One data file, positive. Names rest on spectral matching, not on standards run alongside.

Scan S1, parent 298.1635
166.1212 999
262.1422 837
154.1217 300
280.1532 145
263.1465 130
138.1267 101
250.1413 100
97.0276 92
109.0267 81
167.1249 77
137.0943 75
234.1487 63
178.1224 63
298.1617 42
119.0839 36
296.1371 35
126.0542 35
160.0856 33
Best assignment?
Composition C15H24NO5+; not identified further. Estimated probability 0.95. Observed at 3.1 min.
Fragment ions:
97.0276: C5H5O2+
109.0267: C6H5O2+
137.0943: C9H13O+
138.1267: C9H16N+
154.1217: C9H16NO+
166.1212: C10H16NO+
250.1413: C14H20NO3+ loss of CH4O2
262.1422: C15H20NO3+ loss of 2 H2O
280.1532: C15H22NO4+ loss of H2O
298.1617: C15H24NO5+ (precursor)

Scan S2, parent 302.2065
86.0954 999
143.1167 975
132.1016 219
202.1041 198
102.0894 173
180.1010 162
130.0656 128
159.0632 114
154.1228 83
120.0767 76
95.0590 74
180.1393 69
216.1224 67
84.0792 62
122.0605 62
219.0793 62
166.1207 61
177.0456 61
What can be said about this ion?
C14H28N3O4+; most likely C14H27N3O4 as [M+H]+. No structure assigned. Estimated probability 0.96. Observed at 2.9 min.
Fragment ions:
84.0792: C5H10N+
86.0954: C5H12N+
95.0590: C5H7N2+
132.1016: C6H14NO2+
143.1167: C7H15N2O+
159.0632: C7H11O4+
166.1207: C10H16NO+
216.1224: C10H18NO4+ loss of C4H10N2

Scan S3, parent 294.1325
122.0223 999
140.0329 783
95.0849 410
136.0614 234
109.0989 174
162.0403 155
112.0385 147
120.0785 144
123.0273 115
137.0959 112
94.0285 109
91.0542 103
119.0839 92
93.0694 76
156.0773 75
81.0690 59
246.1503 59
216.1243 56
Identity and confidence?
C15H20NO5+; most likely C15H19NO5 as [M+H]+. No structure assigned. Class: Pyridines and derivatives. Estimated probability 0.92. Observed at 2.2 min.
Fragment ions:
81.0690: C6H9+
91.0542: C7H7+
93.0694: C7H9+
94.0285: C5H4NO+
95.0849: C7H11+
112.0385: C5H6NO2+
119.0839: C9H11+
122.0223: C6H4NO2+
137.0959: C9H13O+
140.0329: C6H6NO3+

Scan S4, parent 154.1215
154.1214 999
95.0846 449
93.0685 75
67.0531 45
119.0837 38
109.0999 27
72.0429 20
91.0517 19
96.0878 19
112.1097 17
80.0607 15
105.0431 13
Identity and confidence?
Neutral formula C9H15NO ([M+H]+); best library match Gabapentin-lactam, SMILES O=C1CC2(CCCCC2)CN1. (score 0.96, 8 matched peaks). Observed at 3.3 min.
Fragment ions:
67.0531: C5H7+ loss of C4H9NO
72.0429: C3H6NO+ loss of C6H10
93.0685: C7H9+ loss of C2H7NO
95.0846: C7H11+ loss of C2H5NO
109.0999: C8H13+ loss of CH3NO
119.0837: C9H11+ loss of H2O + NH3
154.1214: C9H16NO+ (precursor)

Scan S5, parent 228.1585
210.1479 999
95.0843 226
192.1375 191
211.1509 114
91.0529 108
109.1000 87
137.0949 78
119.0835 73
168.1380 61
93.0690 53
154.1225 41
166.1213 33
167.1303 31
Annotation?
C12H22NO3+; most likely C12H21NO3 as [M+H]+. No structure assigned. Estimated probability 0.86. Observed at 1.5 min.
Fragment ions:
91.0529: C7H7+
93.0690: C7H9+
95.0843: C7H11+
109.1000: C8H13+
119.0835: C9H11+
137.0949: C9H13O+ loss of C3H9NO2
192.1375: C12H18NO+ loss of 2 H2O
210.1479: C12H20NO2+ loss of H2O

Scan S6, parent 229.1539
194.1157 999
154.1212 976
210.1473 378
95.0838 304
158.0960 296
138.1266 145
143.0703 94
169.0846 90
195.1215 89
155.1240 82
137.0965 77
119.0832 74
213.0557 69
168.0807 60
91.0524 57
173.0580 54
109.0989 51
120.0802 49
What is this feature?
C11H21N2O3+; most likely C11H20N2O3 as [M+H]+. No structure assigned. Estimated probability 0.91. Observed at 1.8 min.
Chance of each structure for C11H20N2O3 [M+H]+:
2-[1-[[(2-aminoacetyl)amino]methyl]cyclohexyl]acetic acid, NCC(=O)NCC1(CC(=O)O)CCCCC1, p=27%
something else, p=73%
Fragment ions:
91.0524: C7H7+
95.0838: C7H11+
120.0802: C8H10N+
138.1266: C9H16N+ loss of C2H5NO3
154.1212: C9H16NO+ loss of C2H5NO2
158.0960: C11H12N+ loss of H9NO3
169.0846: C9H13O3+ loss of C2H8N2
194.1157: C11H16NO2+ loss of H2O + NH3

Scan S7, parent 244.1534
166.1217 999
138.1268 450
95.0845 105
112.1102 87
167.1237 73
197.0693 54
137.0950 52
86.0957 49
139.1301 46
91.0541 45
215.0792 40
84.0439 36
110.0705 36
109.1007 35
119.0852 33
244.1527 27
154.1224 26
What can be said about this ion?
Composition C12H22NO4+; not identified further. Class: Carboxylic acids and derivatives. Estimated probability 1.00. Observed at 2.1 min.
Fragment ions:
86.0957: C5H12N+
91.0541: C7H7+
95.0845: C7H11+
112.1102: C7H14N+
137.0950: C9H13O+
138.1268: C9H16N+
166.1217: C10H16NO+ loss of C2H6O3
244.1527: C12H22NO4+ (precursor)

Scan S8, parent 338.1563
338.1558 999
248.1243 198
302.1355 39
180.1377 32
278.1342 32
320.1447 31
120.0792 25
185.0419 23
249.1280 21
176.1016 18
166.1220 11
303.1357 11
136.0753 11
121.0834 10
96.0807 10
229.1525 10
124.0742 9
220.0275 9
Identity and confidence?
C15H25NNaO6+; most likely C15H25NO6 as [M+Na]+. No structure assigned. Estimated probability 0.92. Observed at 3.1 min.
Fragment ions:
96.0807: C6H10N+
120.0792: C8H10N+
124.0742: C7H10NO+
136.0753: C8H10NO+
166.1220: C10H16NO+
180.1377: C11H18NO+
185.0419: C8H9O5+
278.1342: C13H21NNaO4+ loss of C2H4O2
320.1447: C15H23NNaO5+ loss of H2O
338.1558: C15H25NNaO6+ (precursor)

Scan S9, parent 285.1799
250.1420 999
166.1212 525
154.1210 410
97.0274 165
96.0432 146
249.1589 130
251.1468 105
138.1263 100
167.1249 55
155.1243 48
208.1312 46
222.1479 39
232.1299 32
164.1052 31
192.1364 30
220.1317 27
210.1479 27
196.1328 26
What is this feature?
Composition C14H25N2O4+; not identified further. Estimated probability 0.95. Observed at 2.8 min.
Fragment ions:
96.0432: C5H6NO+
97.0274: C5H5O2+
138.1263: C9H16N+
154.1210: C9H16NO+
166.1212: C10H16NO+
208.1312: C12H18NO2+ loss of C2H7NO2
249.1589: C14H21N2O2+ loss of 2 H2O
250.1420: C14H20NO3+ loss of H2O + NH3

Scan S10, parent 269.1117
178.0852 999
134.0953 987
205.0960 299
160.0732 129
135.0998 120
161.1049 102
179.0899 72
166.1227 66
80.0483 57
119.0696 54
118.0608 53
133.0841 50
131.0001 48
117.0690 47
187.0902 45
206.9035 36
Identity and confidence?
C12H17N2O5+; most likely C12H16N2O5 as [M+H]+. No structure assigned. Class: Carboxylic acids and derivatives. Estimated probability 0.92. Observed at 1.7 min.
Chance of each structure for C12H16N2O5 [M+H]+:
NC(CCCCn1c(C=O)ccc1C(=O)O)C(=O)O (in silico), p=19%
something else, p=81%
Fragment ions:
80.0483: C5H6N+
117.0690: C9H9+
119.0696: C5H11O3+
133.0841: C6H13O3+
134.0953: C9H12N+
161.1049: C10H13N2+
178.0852: C10H12NO2+ loss of C2H5NO3
205.0960: C11H13N2O2+ loss of CH2O2 + H2O

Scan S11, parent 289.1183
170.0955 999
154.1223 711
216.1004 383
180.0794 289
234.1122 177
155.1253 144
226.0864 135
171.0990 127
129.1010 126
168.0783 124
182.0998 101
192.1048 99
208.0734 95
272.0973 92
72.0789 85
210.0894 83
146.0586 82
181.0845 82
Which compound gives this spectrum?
C15H17N2O4+; most likely C15H16N2O4 as [M+H]+. No structure assigned. Estimated probability 0.92. Observed at 2.3 min.
Chance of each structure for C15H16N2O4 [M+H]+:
O=C(O)CCC1NC(C(=O)O)Cc2c1[nH]c1ccccc21, p=49%
O=C(O)CCC1(C(=O)O)NCCc2c1[nH]c1ccccc21, p=9%
something else, p=42%
Fragment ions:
146.0586: C9H8NO+
168.0783: C12H10N+
170.0955: C12H12N+
180.0794: C13H10N+
208.0734: C14H10NO+ loss of CH7NO3
210.0894: C14H12NO+ loss of CH5NO3
216.1004: C13H14NO2+ loss of C2H3NO2

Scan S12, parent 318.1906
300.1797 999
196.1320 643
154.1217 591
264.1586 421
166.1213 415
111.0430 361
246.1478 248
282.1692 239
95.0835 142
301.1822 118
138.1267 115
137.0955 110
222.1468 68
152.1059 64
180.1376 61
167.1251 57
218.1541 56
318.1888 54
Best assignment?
C15H28NO6+; most likely C15H27NO6 as [M+H]+. No structure assigned. Estimated probability 0.95. Observed at 2.2 min.
Fragment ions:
111.0430: C6H7O2+
137.0955: C9H13O+
138.1267: C9H16N+
152.1059: C9H14NO+
154.1217: C9H16NO+
166.1213: C10H16NO+
180.1376: C11H18NO+
196.1320: C11H18NO2+
222.1468: C13H20NO2+ loss of C2H8O4
246.1478: C15H20NO2+ loss of H8O4
264.1586: C15H22NO3+ loss of 3 H2O
282.1692: C15H24NO4+ loss of 2 H2O
300.1797: C15H26NO5+ loss of H2O
318.1888: C15H28NO6+ (precursor)

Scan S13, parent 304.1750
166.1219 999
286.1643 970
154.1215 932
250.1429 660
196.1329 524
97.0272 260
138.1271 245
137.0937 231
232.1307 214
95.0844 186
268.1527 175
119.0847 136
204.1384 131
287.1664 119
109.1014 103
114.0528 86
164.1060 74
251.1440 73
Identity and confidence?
C14H26NO6+; most likely C14H25NO6 as [M+H]+. No structure assigned. Estimated probability 0.97. Observed at 1.7 min.
Chance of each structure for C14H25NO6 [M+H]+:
O=C(O)CC1(CNCC2(O)OCC(O)C2O)CCCCC1 (in silico), p=14%
CC(C)CC1CC(=O)N(CC2(O)OCC(O)C(O)C2O)C1, p=3%
something else, p=83%
Fragment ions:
95.0844: C7H11+
97.0272: C5H5O2+
119.0847: C9H11+
138.1271: C9H16N+
154.1215: C9H16NO+
164.1060: C10H14NO+
166.1219: C10H16NO+
232.1307: C14H18NO2+ loss of H8O4
250.1429: C14H20NO3+ loss of 3 H2O
268.1527: C14H22NO4+ loss of 2 H2O

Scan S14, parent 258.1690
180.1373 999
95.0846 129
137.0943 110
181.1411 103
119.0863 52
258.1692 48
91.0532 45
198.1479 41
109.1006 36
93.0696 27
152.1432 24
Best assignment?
C13H24NO4+; most likely C13H23NO4 as [M+H]+. No structure assigned. Class: Carboxylic acids and derivatives. Estimated probability 0.99. Observed at 2.6 min.
Chance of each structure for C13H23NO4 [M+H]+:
COC(=O)C(C)NCC1(CC(=O)O)CCCCC1 (in silico), p=19%
something else, p=81%
Fragment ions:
91.0532: C7H7+
95.0846: C7H11+
137.0943: C9H13O+
180.1373: C11H18NO+ loss of C2H6O3
198.1479: C11H20NO2+ loss of C2H4O2
258.1692: C13H24NO4+ (precursor)

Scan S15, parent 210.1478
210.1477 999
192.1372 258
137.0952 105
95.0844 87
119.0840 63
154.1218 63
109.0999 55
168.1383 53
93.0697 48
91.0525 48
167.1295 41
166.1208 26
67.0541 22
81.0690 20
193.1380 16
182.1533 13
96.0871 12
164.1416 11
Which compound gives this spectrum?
C12H20NO2+; most likely C12H19NO2 as [M+H]+. No structure assigned. Estimated probability 0.96. Observed at 4.0 min.
Chance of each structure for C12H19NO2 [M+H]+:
2-(2-oxopropyl)-2-azaspiro[4.5]decan-3-one, CC(=O)CN1CC2(CCCCC2)CC1=O, p=43%
something else, p=57%
Fragment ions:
67.0541: C5H7+
81.0690: C6H9+
91.0525: C7H7+
93.0697: C7H9+
95.0844: C7H11+
109.0999: C8H13+
119.0840: C9H11+ loss of C3H9NO2
137.0952: C9H13O+ loss of C3H7NO
154.1218: C9H16NO+ loss of C3H4O
164.1416: C11H18N+ loss of CH2O2
166.1208: C10H16NO+ loss of C2H4O
182.1533: C11H20NO+ loss of CO
192.1372: C12H18NO+ loss of H2O
210.1477: C12H20NO2+ (precursor)

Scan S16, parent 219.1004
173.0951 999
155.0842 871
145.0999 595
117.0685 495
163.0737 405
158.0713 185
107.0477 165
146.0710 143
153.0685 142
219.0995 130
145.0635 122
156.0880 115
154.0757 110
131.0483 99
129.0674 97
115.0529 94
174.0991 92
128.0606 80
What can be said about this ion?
Composition C13H15O3+; not identified further. Estimated probability 1.00. Observed at 4.0 min.
Fragment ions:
107.0477: C7H7O+
115.0529: C9H7+
117.0685: C9H9+
131.0483: C9H7O+ loss of C4H8O2
145.0635: C10H9O+ loss of C3H6O2
145.0999: C11H13+ loss of C2H2O3
146.0710: C10H10O+•
153.0685: C12H9+ loss of CH6O3
154.0757: C12H10+•
155.0842: C12H11+ loss of CH2O2 + H2O
158.0713: C11H10O+•
163.0737: C10H11O2+ loss of C3H4O
173.0951: C12H13O+ loss of CH2O2
219.0995: C13H15O3+ (precursor)

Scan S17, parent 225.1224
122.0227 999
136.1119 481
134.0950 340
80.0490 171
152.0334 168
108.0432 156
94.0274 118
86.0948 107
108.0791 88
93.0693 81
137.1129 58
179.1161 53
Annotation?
C11H17N2O3+; most likely C11H16N2O3 as [M+H]+. No structure assigned. Estimated probability 0.82. Observed at 2.2 min.
Chance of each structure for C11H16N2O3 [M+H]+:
NCCCCCn1c(C=O)ccc1C(=O)O (in silico), p=17%
something else, p=83%
Fragment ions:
80.0490: C5H6N+
86.0948: C5H12N+
93.0693: C7H9+
94.0274: C5H4NO+
108.0432: C6H6NO+
108.0791: C7H10N+
122.0227: C6H4NO2+
134.0950: C9H12N+ loss of C2H5NO3
136.1119: C9H14N+ loss of C2H3NO3
152.0334: C7H6NO3+ loss of C4H11N
179.1161: C10H15N2O+ loss of CH2O2

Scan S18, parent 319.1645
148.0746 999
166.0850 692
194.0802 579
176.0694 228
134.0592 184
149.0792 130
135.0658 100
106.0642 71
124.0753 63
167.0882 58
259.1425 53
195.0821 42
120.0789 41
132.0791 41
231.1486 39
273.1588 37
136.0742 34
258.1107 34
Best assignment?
C17H23N2O4+; most likely C17H22N2O4 as [M+H]+. No structure assigned. Estimated probability 0.88. Observed at 3.8 min.
Fragment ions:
106.0642: C7H8N+
120.0789: C8H10N+
124.0753: C7H10NO+
132.0791: C9H10N+
134.0592: C8H8NO+
148.0746: C9H10NO+
166.0850: C9H12NO2+
176.0694: C10H10NO2+
194.0802: C10H12NO3+
259.1425: C15H19N2O2+ loss of C2H4O2

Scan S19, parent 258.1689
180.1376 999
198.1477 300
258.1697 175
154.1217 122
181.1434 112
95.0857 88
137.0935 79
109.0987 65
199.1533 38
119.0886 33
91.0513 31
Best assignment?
C13H24NO4+; most likely C13H23NO4 as [M+H]+. No structure assigned. Class: Carboxylic acids and derivatives. Estimated probability 0.98. Observed at 2.0 min.
Chance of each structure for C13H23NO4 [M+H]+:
COC(=O)C(C)NCC1(CC(=O)O)CCCCC1 (in silico), p=19%
something else, p=81%
Fragment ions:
95.0857: C7H11+
154.1217: C9H16NO+
180.1376: C11H18NO+ loss of C2H6O3
198.1477: C11H20NO2+ loss of C2H4O2
258.1697: C13H24NO4+ (precursor)

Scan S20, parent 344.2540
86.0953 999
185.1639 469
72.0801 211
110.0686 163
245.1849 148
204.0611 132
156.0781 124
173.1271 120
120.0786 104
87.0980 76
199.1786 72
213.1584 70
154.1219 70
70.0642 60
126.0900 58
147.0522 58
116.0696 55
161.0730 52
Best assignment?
C17H34N3O4+; most likely C17H33N3O4 as [M+H]+. No structure assigned. Class: Polypeptides. Estimated probability 0.95. Observed at 3.2 min.
Fragment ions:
70.0642: C4H8N+
72.0801: C4H10N+
86.0953: C5H12N+
116.0696: C5H10NO2+
126.0900: C7H12NO+
154.1219: C9H16NO+
173.1271: C8H17N2O2+
185.1639: C10H21N2O+
199.1786: C11H23N2O+
213.1584: C11H21N2O2+
245.1849: C12H25N2O3+ loss of C5H9NO

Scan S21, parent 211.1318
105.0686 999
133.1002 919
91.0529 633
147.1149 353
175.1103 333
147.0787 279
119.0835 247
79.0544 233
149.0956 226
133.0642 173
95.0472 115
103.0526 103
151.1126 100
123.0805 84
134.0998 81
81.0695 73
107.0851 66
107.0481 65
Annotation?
C12H19O3+; most likely C12H18O3 as [M+H]+. No structure assigned. Estimated probability 0.74. Observed at 3.0 min.
Chance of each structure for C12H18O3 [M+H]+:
Jasmonic acid, CCC=CCC1C(=O)CCC1CC(=O)O, p=16%
something else, p=84%
Fragment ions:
79.0544: C6H7+
81.0695: C6H9+
91.0529: C7H7+
103.0526: C8H7+
105.0686: C8H9+
107.0481: C7H7O+
107.0851: C8H11+
119.0835: C9H11+ loss of C3H8O3
133.0642: C9H9O+ loss of C3H10O2
133.1002: C10H13+ loss of C2H6O3
147.0787: C10H11O+ loss of C2H8O2
147.1149: C11H15+ loss of CH2O2 + H2O
149.0956: C10H13O+ loss of C2H6O2
175.1103: C12H15O+ loss of 2 H2O

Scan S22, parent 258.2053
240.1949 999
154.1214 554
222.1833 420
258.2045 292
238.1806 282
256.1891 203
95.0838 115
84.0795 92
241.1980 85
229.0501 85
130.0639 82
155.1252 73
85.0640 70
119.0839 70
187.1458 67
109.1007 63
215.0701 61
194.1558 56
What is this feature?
C14H28NO3+; most likely C14H27NO3 as [M+H]+. No structure assigned. Estimated probability 0.86. Observed at 2.9 min.
Chance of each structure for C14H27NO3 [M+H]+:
CC1NC(CCCCCCCC(=O)O)CCC1O, p=25%
something else, p=75%
Fragment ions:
84.0795: C5H10N+
85.0640: C5H9O+
95.0838: C7H11+
109.1007: C8H13+
119.0839: C9H11+
154.1214: C9H16NO+
187.1458: C14H19+ loss of H9NO3
222.1833: C14H24NO+ loss of 2 H2O
240.1949: C14H26NO2+ loss of H2O
258.2045: C14H28NO3+ (precursor)

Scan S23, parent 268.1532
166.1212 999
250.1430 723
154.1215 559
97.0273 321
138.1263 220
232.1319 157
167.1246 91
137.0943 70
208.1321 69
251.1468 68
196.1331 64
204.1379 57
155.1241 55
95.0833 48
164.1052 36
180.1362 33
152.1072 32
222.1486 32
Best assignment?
C14H22NO4+; most likely C14H21NO4 as [M+H]+. No structure assigned. Estimated probability 0.95. Observed at 3.3 min.
Fragment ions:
97.0273: C5H5O2+
137.0943: C9H13O+
138.1263: C9H16N+
154.1215: C9H16NO+
166.1212: C10H16NO+
208.1321: C12H18NO2+ loss of C2H4O2
232.1319: C14H18NO2+ loss of 2 H2O
250.1430: C14H20NO3+ loss of H2O

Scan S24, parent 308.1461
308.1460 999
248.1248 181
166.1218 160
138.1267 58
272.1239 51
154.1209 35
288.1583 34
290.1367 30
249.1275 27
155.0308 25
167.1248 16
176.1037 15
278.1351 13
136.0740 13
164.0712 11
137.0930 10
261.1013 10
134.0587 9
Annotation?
C14H23NNaO5+; most likely C14H23NO5 as [M+Na]+. No structure assigned. Estimated probability 0.90. Observed at 3.3 min.
Fragment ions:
134.0587: C8H8NO+
136.0740: C8H10NO+
137.0930: C7H14NaO+
138.1267: C9H16N+
154.1209: C9H16NO+
155.0308: C5H8NaO4+
166.1218: C10H16NO+
176.1037: C9H15NNaO+
278.1351: C13H21NNaO4+ loss of CH2O
308.1460: C14H23NNaO5+ (precursor)

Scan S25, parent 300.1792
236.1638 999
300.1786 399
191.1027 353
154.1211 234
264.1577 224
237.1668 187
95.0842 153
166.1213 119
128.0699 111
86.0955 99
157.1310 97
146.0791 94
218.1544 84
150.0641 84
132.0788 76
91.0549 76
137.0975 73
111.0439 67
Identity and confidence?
Composition C15H26NO5+; not identified further. Estimated probability 0.99. Observed at 2.4 min.
Fragment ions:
86.0955: C5H12N+
95.0842: C7H11+
111.0439: C6H7O2+
128.0699: C6H10NO2+
132.0788: C9H10N+
146.0791: C6H12NO3+
154.1211: C9H16NO+
166.1213: C10H16NO+
236.1638: C14H22NO2+ loss of CH2O2 + H2O
264.1577: C15H22NO3+ loss of 2 H2O
300.1786: C15H26NO5+ (precursor)

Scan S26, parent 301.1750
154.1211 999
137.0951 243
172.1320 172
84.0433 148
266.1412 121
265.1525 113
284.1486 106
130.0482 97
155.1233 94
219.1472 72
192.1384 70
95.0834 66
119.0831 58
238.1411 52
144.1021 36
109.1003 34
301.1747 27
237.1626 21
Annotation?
C14H25N2O5+; most likely C14H24N2O5 as [M+H]+. No structure assigned. Class: Carboxylic acids and derivatives. Estimated probability 0.98. Observed at 2.6 min.
Chance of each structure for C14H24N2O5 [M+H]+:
NC(CCC(=O)NCC1(CC(=O)O)CCCCC1)C(=O)O (in silico), p=22%
something else, p=78%
Fragment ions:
84.0433: C4H6NO+
130.0482: C5H8NO3+
137.0951: C9H13O+
154.1211: C9H16NO+
172.1320: C9H18NO2+
219.1472: C13H19N2O+ loss of CH6O4
238.1411: C13H20NO3+ loss of CH5NO2
265.1525: C14H21N2O3+ loss of 2 H2O
284.1486: C14H22NO5+ loss of NH3
301.1747: C14H25N2O5+ (precursor)

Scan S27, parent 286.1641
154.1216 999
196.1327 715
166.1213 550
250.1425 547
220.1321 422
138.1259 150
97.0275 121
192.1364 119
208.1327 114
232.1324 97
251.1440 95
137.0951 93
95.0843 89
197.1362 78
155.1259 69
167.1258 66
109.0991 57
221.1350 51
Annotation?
C14H24NO5+; most likely C14H23NO5 as [M+H]+. No structure assigned. Estimated probability 0.97. Observed at 2.8 min.
Chance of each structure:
O=C1CC2(CCCCC2)CN1C1OC(CO)C(O)C1O as [M+H]+ (in silico), p=12%
CC(C)CC1CC(=O)N(CC2(O)OCC(O)C(O)C2O)C1 as [M+H-H2O]+, p=3%
something else, p=85%
Fragment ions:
95.0843: C7H11+
97.0275: C5H5O2+
137.0951: C9H13O+
138.1259: C9H16N+
154.1216: C9H16NO+
166.1213: C10H16NO+
192.1364: C12H18NO+ loss of C2H6O4
196.1327: C11H18NO2+ loss of C3H6O3
208.1327: C12H18NO2+ loss of C2H6O3
220.1321: C13H18NO2+ loss of CH6O3
232.1324: C14H18NO2+ loss of 3 H2O
250.1425: C14H20NO3+ loss of 2 H2O

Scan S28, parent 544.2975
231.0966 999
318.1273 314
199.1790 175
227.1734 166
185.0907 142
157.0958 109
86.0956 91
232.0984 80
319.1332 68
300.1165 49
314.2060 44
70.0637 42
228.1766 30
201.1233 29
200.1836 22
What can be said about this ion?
C24H42N5O9+; most likely C24H41N5O9 as [M+H]+. No structure assigned. Class: Polypeptides. Estimated probability 0.99. Observed at 2.5 min.
Fragment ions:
70.0637: C4H8N+
86.0956: C5H12N+
157.0958: C7H13N2O2+
185.0907: C8H13N2O3+
199.1790: C11H23N2O+
227.1734: C12H23N2O2+
231.0966: C9H15N2O5+
300.1165: C12H18N3O6+
318.1273: C12H20N3O7+

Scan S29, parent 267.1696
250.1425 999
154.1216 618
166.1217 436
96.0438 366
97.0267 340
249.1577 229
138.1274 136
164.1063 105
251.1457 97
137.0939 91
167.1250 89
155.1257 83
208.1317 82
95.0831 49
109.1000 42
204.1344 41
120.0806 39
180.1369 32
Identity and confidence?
Composition C14H23N2O3+; not identified further. Estimated probability 0.94. Observed at 2.9 min.
Fragment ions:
96.0438: C5H6NO+
97.0267: C5H5O2+
109.1000: C8H13+
137.0939: C9H13O+
138.1274: C9H16N+
154.1216: C9H16NO+
164.1063: C10H14NO+
166.1217: C10H16NO+
208.1317: C12H18NO2+ loss of C2H5NO
249.1577: C14H21N2O2+ loss of H2O
250.1425: C14H20NO3+ loss of NH3

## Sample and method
Organism: Homo sapiens
MS platform: maXis
Preparation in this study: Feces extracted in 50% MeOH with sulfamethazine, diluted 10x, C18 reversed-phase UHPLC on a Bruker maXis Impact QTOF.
Run details: method: C18 RP-UHPLC, Bruker maXis Impact; clinical group: HIV infection with opioid and methamphetamine addiction; extract: 50% methanol; treatment: no buffer; material: feces
Dataset: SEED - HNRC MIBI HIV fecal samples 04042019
